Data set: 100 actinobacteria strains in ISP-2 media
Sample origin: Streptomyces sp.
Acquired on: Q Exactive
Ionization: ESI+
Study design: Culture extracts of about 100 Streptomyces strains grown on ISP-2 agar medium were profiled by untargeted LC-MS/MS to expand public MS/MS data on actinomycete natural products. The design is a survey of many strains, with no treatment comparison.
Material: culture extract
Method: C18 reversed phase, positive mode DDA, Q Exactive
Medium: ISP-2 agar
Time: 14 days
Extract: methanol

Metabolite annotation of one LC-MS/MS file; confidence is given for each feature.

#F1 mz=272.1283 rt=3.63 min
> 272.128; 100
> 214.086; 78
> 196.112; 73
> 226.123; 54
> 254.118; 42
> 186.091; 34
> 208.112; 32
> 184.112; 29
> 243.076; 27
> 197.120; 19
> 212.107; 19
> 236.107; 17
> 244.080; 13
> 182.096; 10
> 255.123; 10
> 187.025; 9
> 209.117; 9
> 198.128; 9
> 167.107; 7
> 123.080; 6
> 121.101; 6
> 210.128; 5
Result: Ion formula C16H18NO3+; adduct and structure open.
Peak formulas, by exact mass: 272.128 precursor; 254.118 C16H16NO2+ loss of H2O; 236.107 C16H14NO+ loss of 2 H2O; 226.123 C15H16NO+ loss of CH2O2; 214.086 C13H12NO2+ loss of C3H6O; 212.107 C14H14NO+ loss of C2H4O2; 210.128 C15H16N+ loss of CH2O3; 208.112 C15H14N+ loss of CH2O2 + H2O; 198.128 C14H16N+ loss of C2H2O3; 197.120 C14H15N+•; 196.112 C14H14N+ loss of C2H4O3; 186.091 C12H12NO+ loss of C4H6O2; 184.112 C13H14N+ loss of C3H4O3; 182.096 C13H12N+ loss of C3H6O3; 167.107 C10H15O2+; 123.080 C8H11O+; 121.101 C9H13+

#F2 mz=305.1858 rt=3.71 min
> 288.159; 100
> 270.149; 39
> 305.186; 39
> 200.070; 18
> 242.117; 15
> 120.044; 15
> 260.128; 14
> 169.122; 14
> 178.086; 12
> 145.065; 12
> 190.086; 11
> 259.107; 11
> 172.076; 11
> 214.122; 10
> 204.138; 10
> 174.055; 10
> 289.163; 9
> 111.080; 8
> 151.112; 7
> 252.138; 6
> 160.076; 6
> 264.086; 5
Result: Tentative composition C17H25N2O3+.
Peak formulas, by exact mass: 305.186 precursor; 288.159 C17H22NO3+ loss of NH3; 270.149 C17H20NO2+ loss of H2O + NH3; 260.128 C15H18NO3+ loss of C2H7N; 252.138 C17H18NO+ loss of 2 H2O + NH3; 242.117 C15H16NO2+ loss of C2H9NO; 214.122 C14H16NO+ loss of C3H9NO2; 204.138 C13H18NO+; 190.086 C11H12NO2+; 178.086 C10H12NO2+; 174.055 C10H8NO2+; 172.076 C11H10NO+; 169.122 C10H17O2+; 160.076 C10H10NO+; 151.112 C10H15O+; 145.065 C10H9O+; 120.044 C7H6NO+; 111.080 C7H11O+

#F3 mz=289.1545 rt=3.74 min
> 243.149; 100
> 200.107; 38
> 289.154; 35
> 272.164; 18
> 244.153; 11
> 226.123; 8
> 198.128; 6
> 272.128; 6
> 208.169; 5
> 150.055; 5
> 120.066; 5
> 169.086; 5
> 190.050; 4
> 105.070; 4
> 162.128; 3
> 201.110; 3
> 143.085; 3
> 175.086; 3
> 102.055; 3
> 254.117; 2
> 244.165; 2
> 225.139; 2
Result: Ion C16H21N2O3+, likely [M+H]+ of C16H20N2O3; structure open.
Peak formulas, by exact mass: 289.154 precursor; 272.128 C16H18NO3+ loss of NH3; 243.149 C15H19N2O+ loss of CH2O2; 226.123 C15H16NO+ loss of CH5NO2; 200.107 C13H14NO+ loss of C3H7NO2; 198.128 C14H16N+ loss of C2H5NO3; 190.050 C10H8NO3+ loss of C6H13N; 169.086 C9H13O3+; 150.055 C8H8NO2+; 120.066 C4H10NO3+
Possible structures for C16H20N2O3 [M+H]+ (probability): CC(C)=CCc1cc(O)c2c(CC(N)C(=O)O)c[nH]c2c1: 0.06; C=CC(C)(C)C1(CC(N)C(=O)O)C(=O)Nc2ccccc21 (in silico): 0.05; not listed: 0.89
